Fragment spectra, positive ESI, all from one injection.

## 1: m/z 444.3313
MZ 57.071 | intensity 38 | label C4H9+,
MZ 69.071 | intensity 5 | label C5H9+,
MZ 71.087 | intensity 5 | label C5H11+,
MZ 73.030 | intensity 10 | label C3H5O2+,
MZ 81.071 | intensity 8 | label C6H9+,
MZ 83.086 | intensity 8 | label C6H11+,
MZ 87.045 | intensity 8 | label C4H7O2+,
MZ 89.061 | intensity 100,
MZ 93.070 | intensity 5 | label C7H9+,
MZ 95.086 | intensity 13 | label C7H11+,
MZ 100.113 | intensity 30,
MZ 101.060 | intensity 5 | label C5H9O2+,
MZ 105.071 | intensity 16 | label C8H9+,
MZ 107.086 | intensity 6 | label C8H11+,
MZ 109.102 | intensity 15 | label C8H13+,
MZ 115.076 | intensity 8 | label C6H11O2+,
MZ 121.065 | intensity 47 | label C8H9O+,
MZ 121.102 | intensity 7 | label C9H13+,
MZ 123.117 | intensity 5 | label C9H15+,
MZ 133.086 | intensity 68,
MZ 134.090 | intensity 5,
MZ 135.117 | intensity 6 | label C10H15+,
MZ 147.081 | intensity 8 | label C10H11O+,
MZ 149.133 | intensity 5 | label C11H17+,
MZ 165.091 | intensity 58 | label C10H13O2+,
MZ 166.095 | intensity 8,
MZ 177.113 | intensity 14,
MZ 209.117 | intensity 23 | label C12H17O3+,
MZ 227.128 | intensity 6 | label C12H19O4+,
MZ 233.190 | intensity 23 | label C16H25O+,
MZ 271.154 | intensity 6 | label C14H23O5+ (C10H23NO lost),
MZ 277.217 | intensity 22,
MZ 287.128 | intensity 9,
MZ 315.181 | intensity 42 | label C16H27O6+ (C8H19N lost),
MZ 316.183 | intensity 8,
MZ 431.243 | intensity 34
Result: Composition C24H46NO6+; not identified further. Confidence 1.00. RT = 14.3 min

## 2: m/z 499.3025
MZ 59.050 | intensity 3 | label C3H7O+,
MZ 73.066 | intensity 1,
MZ 83.086 | intensity 2,
MZ 87.045 | intensity 8 | label C4H7O2+,
MZ 89.061 | intensity 4,
MZ 95.086 | intensity 2,
MZ 100.113 | intensity 9,
MZ 101.060 | intensity 1,
MZ 105.071 | intensity 9 | label C8H9+,
MZ 107.086 | intensity 2,
MZ 109.102 | intensity 1,
MZ 115.076 | intensity 4 | label C6H11O2+,
MZ 117.055 | intensity 8 | label C5H9O3+,
MZ 135.081 | intensity 3 | label C9H11O+,
MZ 135.117 | intensity 1,
MZ 149.132 | intensity 1,
MZ 161.132 | intensity 1,
MZ 163.016 | intensity 1,
MZ 167.026 | intensity 30,
MZ 168.029 | intensity 3,
MZ 169.024 | intensity 2,
MZ 173.097 | intensity 1,
MZ 185.037 | intensity 13,
MZ 227.083 | intensity 13,
MZ 229.080 | intensity 1,
MZ 319.111 | intensity 1,
MZ 339.270 | intensity 2,
MZ 357.279 | intensity 14 | label C24H37O2+ (C4H7NaO4 lost),
MZ 358.283 | intensity 6,
MZ 421.141 | intensity 1,
MZ 439.282 | intensity 56 | label C26H40NaO4+ (C2H4O2 lost),
MZ 440.286 | intensity 18,
MZ 441.289 | intensity 3,
MZ 457.294 | intensity 3 | label C26H42NaO5+ (C2H2O lost),
MZ 458.296 | intensity 1,
MZ 499.303 | intensity 100 | label C28H44NaO6+ (precursor)
Result: Composition C28H44NaO6+; not identified further. Confidence 0.95. RT = 14.2 min

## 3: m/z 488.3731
MZ 57.071 | intensity 32 | label C4H9+,
MZ 76.040 | intensity 24 | label C2H6NO2+,
MZ 87.045 | intensity 9 | label C4H7O2+,
MZ 89.061 | intensity 100,
MZ 100.113 | intensity 11 | label C6H14N+,
MZ 105.071 | intensity 16 | label C8H9+,
MZ 107.086 | intensity 5 | label C8H11+,
MZ 115.076 | intensity 5 | label C6H11O2+,
MZ 121.065 | intensity 38 | label C8H9O+,
MZ 132.102 | intensity 42 | label C6H14NO2+,
MZ 133.086 | intensity 68,
MZ 134.090 | intensity 5,
MZ 135.117 | intensity 6 | label C10H15+,
MZ 147.081 | intensity 16 | label C10H11O+,
MZ 161.133 | intensity 5 | label C12H17+,
MZ 165.091 | intensity 47 | label C10H13O2+,
MZ 166.094 | intensity 5,
MZ 177.113 | intensity 18,
MZ 203.144 | intensity 4 | label C14H19O+,
MZ 209.117 | intensity 17 | label C12H17O3+,
MZ 211.149 | intensity 5 | label C16H19+,
MZ 214.145 | intensity 6 | label C11H20NO3+,
MZ 215.180 | intensity 9 | label C16H23+,
MZ 225.165 | intensity 4 | label C17H21+,
MZ 229.159 | intensity 8 | label C16H21O+,
MZ 233.190 | intensity 28 | label C16H25O+,
MZ 234.194 | intensity 5,
MZ 277.216 | intensity 42 | label C18H29O2+,
MZ 278.220 | intensity 9,
MZ 321.259 | intensity 22,
MZ 322.264 | intensity 6,
MZ 339.268 | intensity 34 | label C24H35O+ (C6H15NO3 lost),
MZ 340.272 | intensity 10,
MZ 359.206 | intensity 19,
MZ 470.363 | intensity 19 | label C30H48NO3+ (H2O lost),
MZ 471.372 | intensity 7
Result: Composition C30H50NO4+; not identified further. Confidence 0.97. RT = 14.0 min

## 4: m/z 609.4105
MZ 60.057 | intensity 11,
MZ 76.040 | intensity 5 | label C2H6NO2+,
MZ 89.061 | intensity 11,
MZ 90.092 | intensity 5 | label C4H12NO+,
MZ 100.113 | intensity 12 | label C6H14N+,
MZ 103.088 | intensity 7 | label C4H11N2O+,
MZ 104.071 | intensity 41 | label C4H10NO2+,
MZ 105.070 | intensity 7 | label C8H9+,
MZ 115.076 | intensity 12 | label C6H11O2+,
MZ 133.087 | intensity 5,
MZ 143.071 | intensity 18,
MZ 147.118 | intensity 5 | label C11H15+,
MZ 159.117 | intensity 5 | label C12H15+,
MZ 175.149 | intensity 5 | label C13H19+,
MZ 186.113 | intensity 8 | label C9H16NO3+,
MZ 209.133 | intensity 13 | label C16H17+,
MZ 213.164 | intensity 10 | label C16H21+,
MZ 227.143 | intensity 12 | label C16H19O+,
MZ 227.178 | intensity 8,
MZ 245.154 | intensity 6 | label C16H21O2+,
MZ 319.242 | intensity 32 | label C24H31+,
MZ 320.247 | intensity 9,
MZ 321.258 | intensity 6 | label C24H33+,
MZ 335.237 | intensity 5,
MZ 337.253 | intensity 76,
MZ 338.256 | intensity 23,
MZ 339.268 | intensity 11 | label C24H35O+,
MZ 353.249 | intensity 7,
MZ 355.263 | intensity 100 | label C24H35O2+,
MZ 356.267 | intensity 27,
MZ 357.277 | intensity 8 | label C19H37N2O4+,
MZ 414.300 | intensity 38 | label C26H40NO3+ (C7H17NO5 lost),
MZ 415.303 | intensity 12,
MZ 440.316 | intensity 43 | label C25H44O6+•,
MZ 441.319 | intensity 14,
MZ 468.349 | intensity 8 | label C30H46NO3+ (C3H11NO5 lost)
Result: Composition C33H57N2O8+; not identified further. Confidence 0.97. RT = 14.0 min

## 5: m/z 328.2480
MZ 57.071 | intensity 5 | label C4H9+,
MZ 67.055 | intensity 13 | label C5H7+,
MZ 69.071 | intensity 20 | label C5H9+,
MZ 71.087 | intensity 12 | label C5H11+,
MZ 76.040 | intensity 74 | label C2H6NO2+,
MZ 81.071 | intensity 85 | label C6H9+,
MZ 83.086 | intensity 20 | label C6H11+,
MZ 85.065 | intensity 5 | label C5H9O+,
MZ 89.061 | intensity 4,
MZ 95.086 | intensity 100 | label C7H11+,
MZ 97.102 | intensity 13 | label C7H13+,
MZ 98.985 | intensity 13,
MZ 105.071 | intensity 5 | label C8H9+,
MZ 107.050 | intensity 5 | label C7H7O+,
MZ 109.102 | intensity 84 | label C8H13+,
MZ 111.044 | intensity 8 | label C6H7O2+,
MZ 123.117 | intensity 19 | label C9H15+,
MZ 129.055 | intensity 8 | label C6H9O3+ (C12H25NO lost),
MZ 132.102 | intensity 76 | label C6H14NO2+ (C12H20O2 lost),
MZ 133.106 | intensity 4,
MZ 137.133 | intensity 50 | label C10H17+ (C8H17NO4 lost),
MZ 138.136 | intensity 6,
MZ 141.128 | intensity 7 | label C9H17O+ (C9H17NO3 lost),
MZ 155.143 | intensity 52 | label C10H19O+ (C8H15NO3 lost),
MZ 156.147 | intensity 7,
MZ 161.133 | intensity 13 | label C12H17+ (C6H17NO4 lost),
MZ 165.164 | intensity 18 | label C12H21+ (C6H13NO4 lost),
MZ 179.143 | intensity 13 | label C12H19O+ (C6H15NO3 lost),
MZ 208.170 | intensity 18 | label C13H22NO+ (C5H12O3 lost),
MZ 226.181 | intensity 12 | label C13H24NO2+ (C5H10O2 lost),
MZ 236.164 | intensity 5,
MZ 240.196 | intensity 4 | label C14H26NO2+ (C4H8O2 lost),
MZ 254.175 | intensity 20 | label C14H24NO3+ (C4H10O lost),
MZ 272.186 | intensity 14 | label C14H26NO4+ (C4H8 lost),
MZ 310.238 | intensity 8 | label C18H32NO3+ (H2O lost),
MZ 328.250 | intensity 7 | label C18H34NO4+ (precursor)
Result: C18H34NO4+; most likely C18H33NO4 as [M+H]+. No structure assigned. Class: Carboxylic acids and derivatives. Confidence 0.92. RT = 14.0 min

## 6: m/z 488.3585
MZ 57.071 | intensity 27,
MZ 76.040 | intensity 14,
MZ 87.045 | intensity 7 | label C4H7O2+,
MZ 89.061 | intensity 100,
MZ 90.064 | intensity 4,
MZ 100.113 | intensity 3,
MZ 105.071 | intensity 9 | label C8H9+,
MZ 107.086 | intensity 3,
MZ 121.065 | intensity 39 | label C8H9O+,
MZ 132.102 | intensity 27,
MZ 133.086 | intensity 69,
MZ 134.090 | intensity 5,
MZ 135.117 | intensity 3,
MZ 147.081 | intensity 15 | label C10H11O+,
MZ 161.132 | intensity 3,
MZ 165.091 | intensity 48 | label C10H13O2+,
MZ 166.094 | intensity 5,
MZ 177.113 | intensity 16,
MZ 209.117 | intensity 17 | label C12H17O3+,
MZ 214.144 | intensity 4,
MZ 215.180 | intensity 6 | label C16H23+,
MZ 229.160 | intensity 5 | label C16H21O+,
MZ 233.190 | intensity 27 | label C16H25O+,
MZ 234.193 | intensity 5,
MZ 271.153 | intensity 4,
MZ 277.217 | intensity 39,
MZ 278.220 | intensity 9,
MZ 315.180 | intensity 4 | label C16H27O6+ (C10H23NO lost),
MZ 321.259 | intensity 13,
MZ 322.265 | intensity 5,
MZ 339.268 | intensity 21 | label C24H35O+ (C2H15NO6 lost),
MZ 340.272 | intensity 5,
MZ 359.206 | intensity 17 | label C18H31O7+ (C8H19N lost),
MZ 360.210 | intensity 4,
MZ 470.363 | intensity 13,
MZ 471.378 | intensity 3
Result: Composition C26H50NO7+; not identified further. Class: Benzene and substituted derivatives. Confidence 1.00. RT = 14.0 min

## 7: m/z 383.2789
MZ 57.071 | intensity 59 | label C4H9+,
MZ 59.050 | intensity 6 | label C3H7O+,
MZ 81.071 | intensity 6 | label C6H9+,
MZ 87.045 | intensity 12 | label C4H7O2+,
MZ 89.061 | intensity 91,
MZ 93.071 | intensity 6 | label C7H9+,
MZ 95.086 | intensity 9 | label C7H11+,
MZ 100.113 | intensity 6,
MZ 105.071 | intensity 13 | label C8H9+,
MZ 109.102 | intensity 27 | label C8H13+,
MZ 115.076 | intensity 10 | label C6H11O2+,
MZ 119.086 | intensity 27 | label C9H11+,
MZ 121.065 | intensity 100 | label C8H9O+,
MZ 122.069 | intensity 9,
MZ 123.118 | intensity 11 | label C9H15+,
MZ 127.112 | intensity 21 | label C8H15O+,
MZ 133.086 | intensity 36,
MZ 133.101 | intensity 10 | label C10H13+,
MZ 135.081 | intensity 5 | label C9H11O+,
MZ 135.117 | intensity 29 | label C10H15+,
MZ 143.071 | intensity 13,
MZ 147.081 | intensity 11 | label C10H11O+,
MZ 147.117 | intensity 6 | label C11H15+,
MZ 161.133 | intensity 10 | label C12H17+,
MZ 165.091 | intensity 71 | label C10H13O2+,
MZ 166.095 | intensity 6,
MZ 175.112 | intensity 7 | label C12H15O+,
MZ 183.102 | intensity 7 | label C10H15O3+,
MZ 203.180 | intensity 19 | label C15H23+ (C7H16O5 lost),
MZ 209.117 | intensity 14 | label C12H17O3+ (C10H22O2 lost),
MZ 233.190 | intensity 11 | label C16H25O+ (C6H14O4 lost),
MZ 269.154 | intensity 7,
MZ 271.154 | intensity 25 | label C14H23O5+ (C8H16 lost),
MZ 277.216 | intensity 10 | label C18H29O2+ (C4H10O3 lost),
MZ 308.902 | intensity 6,
MZ 336.895 | intensity 9
Result: C22H39O5+; most likely C22H38O5 as [M+H]+. No structure assigned. Confidence 0.94. RT = 14.1 min

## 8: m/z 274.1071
MZ 71.086 | intensity 10 | label C5H11+,
MZ 73.066 | intensity 21 | label C4H9O+,
MZ 85.029 | intensity 8 | label C4H5O2+ (C11H11NO2 lost),
MZ 97.066 | intensity 18 | label C6H9O+ (C9H7NO3 lost),
MZ 101.024 | intensity 13 | label C4H5O3+ (C11H11NO lost),
MZ 101.061 | intensity 17 | label C5H9O2+ (C10H7NO2 lost),
MZ 105.071 | intensity 32 | label C8H9+ (C7H7NO4 lost),
MZ 111.045 | intensity 6 | label C6H7O2+ (C9H9NO2 lost),
MZ 115.076 | intensity 7 | label C6H11O2+ (C9H5NO2 lost),
MZ 117.055 | intensity 7 | label C5H9O3+ (C10H7NO lost),
MZ 129.055 | intensity 12 | label C6H9O3+ (C9H7NO lost),
MZ 150.055 | intensity 14 | label C8H8NO2+ (C7H8O2 lost),
MZ 155.070 | intensity 7 | label C8H11O3+ (C7H5NO lost),
MZ 158.096 | intensity 7 | label C11H12N+ (C4H4O4 lost),
MZ 185.083 | intensity 8 | label C12H11NO+•,
MZ 186.091 | intensity 17 | label C12H12NO+ (C3H4O3 lost),
MZ 200.107 | intensity 10 | label C13H14NO+ (C2H2O3 lost),
MZ 201.092 | intensity 10 | label C13H13O2+ (C2H3NO2 lost),
MZ 212.107 | intensity 11 | label C14H14NO+ (CH2O3 lost),
MZ 213.129 | intensity 9,
MZ 214.086 | intensity 46 | label C13H12NO2+ (C2H4O2 lost),
MZ 215.092 | intensity 11,
MZ 228.102 | intensity 16 | label C14H14NO2+ (CH2O2 lost),
MZ 228.118 | intensity 8,
MZ 229.110 | intensity 14 | label C14H15NO2+•,
MZ 230.081 | intensity 11 | label C13H12NO3+ (C2H4O lost),
MZ 232.097 | intensity 10 | label C13H14NO3+ (C2H2O lost),
MZ 240.102 | intensity 7,
MZ 241.123 | intensity 6,
MZ 242.081 | intensity 60 | label C14H12NO3+ (CH4O lost),
MZ 243.085 | intensity 8,
MZ 244.097 | intensity 47 | label C14H14NO3+ (CH2O lost),
MZ 256.097 | intensity 17 | label C15H14NO3+ (H2O lost),
MZ 257.104 | intensity 62 | label C15H15NO3+•,
MZ 258.108 | intensity 11,
MZ 274.108 | intensity 100 | label C15H16NO4+ (precursor)
Result: Composition C15H16NO4+; not identified further. Confidence 0.99. RT = 14.1 min

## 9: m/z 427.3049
MZ 57.071 | intensity 45 | label C4H9+,
MZ 73.066 | intensity 7 | label C4H9O+,
MZ 81.071 | intensity 16 | label C6H9+,
MZ 83.086 | intensity 5 | label C6H11+,
MZ 86.061 | intensity 6,
MZ 87.045 | intensity 7 | label C4H7O2+,
MZ 89.061 | intensity 100,
MZ 90.056 | intensity 6,
MZ 93.071 | intensity 7 | label C7H9+,
MZ 95.086 | intensity 10 | label C7H11+,
MZ 100.113 | intensity 22,
MZ 101.060 | intensity 9 | label C5H9O2+,
MZ 105.071 | intensity 18 | label C8H9+,
MZ 107.086 | intensity 11 | label C8H11+,
MZ 109.101 | intensity 6 | label C8H13+,
MZ 115.076 | intensity 14 | label C6H11O2+,
MZ 121.065 | intensity 68 | label C8H9O+,
MZ 121.102 | intensity 8 | label C9H13+,
MZ 122.068 | intensity 5,
MZ 127.076 | intensity 6 | label C7H11O2+,
MZ 133.086 | intensity 46,
MZ 135.117 | intensity 7 | label C10H15+,
MZ 143.071 | intensity 14,
MZ 147.081 | intensity 12 | label C10H11O+,
MZ 161.132 | intensity 6 | label C12H17+,
MZ 163.149 | intensity 11 | label C12H19+,
MZ 165.091 | intensity 40 | label C10H13O2+,
MZ 177.112 | intensity 8,
MZ 209.117 | intensity 10 | label C12H17O3+,
MZ 233.190 | intensity 19 | label C16H25O+ (C8H18O5 lost),
MZ 245.098 | intensity 8,
MZ 277.217 | intensity 17 | label C18H29O2+ (C6H14O4 lost),
MZ 311.294 | intensity 10 | label C20H39O2+ (C4H4O4 lost),
MZ 315.180 | intensity 6 | label C16H27O6+ (C8H16 lost),
MZ 357.278 | intensity 5,
MZ 409.309 | intensity 6
Result: C24H43O6+; most likely C24H42O6 as [M+H]+. No structure assigned. Confidence 0.92. RT = 14.1 min.
Ranked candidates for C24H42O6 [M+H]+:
- CC(C)(C)CC(C)(C)c1ccc(OCCOCCOCCOCCOCCO)cc1: 43%
- other: 57%

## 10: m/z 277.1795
MZ 57.071 | intensity 2,
MZ 60.046 | intensity 1,
MZ 72.045 | intensity 2,
MZ 81.071 | intensity 1,
MZ 95.086 | intensity 2,
MZ 105.071 | intensity 1,
MZ 109.102 | intensity 1,
MZ 149.024 | intensity 1,
MZ 163.112 | intensity 10 | label C11H15O+ (C6H10O2 lost),
MZ 219.175 | intensity 100 | label C15H23O+ (C2H2O2 lost),
MZ 220.178 | intensity 7,
MZ 222.149 | intensity 6,
MZ 235.169 | intensity 29 | label C15H23O2+ (C2H2O lost),
MZ 236.173 | intensity 5,
MZ 261.186 | intensity 1,
MZ 277.180 | intensity 35 | label C17H25O3+ (precursor)
Result: Composition C17H25O3+; not identified further. Confidence 0.90. RT = 14.2 min

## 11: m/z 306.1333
MZ 71.087 | intensity 10 | label C5H11+,
MZ 89.061 | intensity 9 | label C4H9O2+,
MZ 105.070 | intensity 4,
MZ 115.039 | intensity 10 | label C5H7O3+ (C11H13NO2 lost),
MZ 143.034 | intensity 7 | label C6H7O4+ (C10H13NO lost),
MZ 161.084 | intensity 16 | label C10H11NO+•,
MZ 162.091 | intensity 4,
MZ 170.097 | intensity 4,
MZ 178.087 | intensity 100 | label C10H12NO2+ (C6H8O3 lost),
MZ 179.090 | intensity 12,
MZ 183.081 | intensity 12 | label C13H11O+ (C3H9NO4 lost),
MZ 184.112 | intensity 8 | label C13H14N+ (C3H6O5 lost),
MZ 185.097 | intensity 6 | label C13H13O+ (C3H7NO4 lost),
MZ 186.091 | intensity 13 | label C12H12NO+ (C4H8O4 lost),
MZ 187.099 | intensity 7,
MZ 198.107 | intensity 4,
MZ 199.112 | intensity 9 | label C14H15O+ (C2H5NO4 lost),
MZ 200.105 | intensity 4,
MZ 201.091 | intensity 4,
MZ 212.107 | intensity 18 | label C14H14NO+ (C2H6O4 lost),
MZ 213.091 | intensity 5 | label C14H13O2+ (C2H7NO3 lost),
MZ 213.112 | intensity 4,
MZ 214.086 | intensity 17 | label C13H12NO2+ (C3H8O3 lost),
MZ 215.109 | intensity 6,
MZ 217.124 | intensity 4,
MZ 228.099 | intensity 4,
MZ 228.115 | intensity 15 | label C15H16O2+•,
MZ 229.108 | intensity 8 | label C11H17O5+ (C5H3N lost),
MZ 242.081 | intensity 8 | label C14H12NO3+ (C2H8O2 lost),
MZ 243.103 | intensity 7 | label C15H15O3+ (CH5NO2 lost),
MZ 244.096 | intensity 4 | label C14H14NO3+ (C2H6O2 lost),
MZ 246.113 | intensity 8 | label C14H16NO3+ (C2H4O2 lost),
MZ 248.092 | intensity 4,
MZ 256.097 | intensity 6 | label C15H14NO3+ (CH6O2 lost),
MZ 257.103 | intensity 5,
MZ 274.108 | intensity 10 | label C15H16NO4+ (CH4O lost)
Result: C16H20NO5+; most likely C16H19NO5 as [M+H]+. No structure assigned. Confidence 0.90. RT = 14.1 min

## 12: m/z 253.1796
MZ 57.071 | intensity 22 | label C4H9+ (C11H16O3 lost),
MZ 59.050 | intensity 22 | label C3H7O+ (C12H18O2 lost),
MZ 69.071 | intensity 8 | label C5H9+ (C10H16O3 lost),
MZ 71.050 | intensity 4,
MZ 71.086 | intensity 7 | label C5H11+ (C10H14O3 lost),
MZ 73.066 | intensity 3,
MZ 81.071 | intensity 14 | label C6H9+ (C9H16O3 lost),
MZ 83.086 | intensity 6 | label C6H11+ (C9H14O3 lost),
MZ 86.097 | intensity 6,
MZ 87.045 | intensity 19 | label C4H7O2+ (C11H18O lost),
MZ 93.071 | intensity 2,
MZ 95.050 | intensity 11 | label C6H7O+ (C9H18O2 lost),
MZ 95.086 | intensity 8 | label C7H11+ (C8H14O3 lost),
MZ 97.102 | intensity 3,
MZ 105.071 | intensity 3,
MZ 107.086 | intensity 4,
MZ 109.065 | intensity 100 | label C7H9O+ (C8H16O2 lost),
MZ 109.102 | intensity 14 | label C8H13+ (C7H12O3 lost),
MZ 110.069 | intensity 8,
MZ 113.964 | intensity 5,
MZ 115.039 | intensity 6 | label C5H7O3+ (C10H18 lost),
MZ 115.112 | intensity 17 | label C7H15O+ (C8H10O2 lost),
MZ 121.029 | intensity 5 | label C7H5O2+ (C8H20O lost),
MZ 121.102 | intensity 3,
MZ 123.118 | intensity 3,
MZ 131.975 | intensity 3,
MZ 133.051 | intensity 3,
MZ 135.117 | intensity 4 | label C10H15+ (C5H10O3 lost),
MZ 137.096 | intensity 14 | label C9H13O+ (C6H12O2 lost),
MZ 141.056 | intensity 3,
MZ 143.071 | intensity 4,
MZ 165.092 | intensity 3,
MZ 183.102 | intensity 19 | label C10H15O3+ (C5H10 lost),
MZ 195.139 | intensity 7 | label C12H19O2+ (C3H6O lost),
MZ 197.118 | intensity 6 | label C11H17O3+ (C4H8 lost),
MZ 211.145 | intensity 9
Result: C15H25O3+; most likely C15H24O3 as [M+H]+. No structure assigned. Confidence 0.95. RT = 14.2 min

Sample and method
Organism or sample type: Fusarium fujikuroi
Instrument: Q Exactive
Medium: high-nitrogen ICI medium (60 mM NH4NO3)
Material: culture extract
Treatment: unconditioned medium control
Title: Fusarium
Keywords: Co-Culture 10% ICI 100% ICI
MassIVE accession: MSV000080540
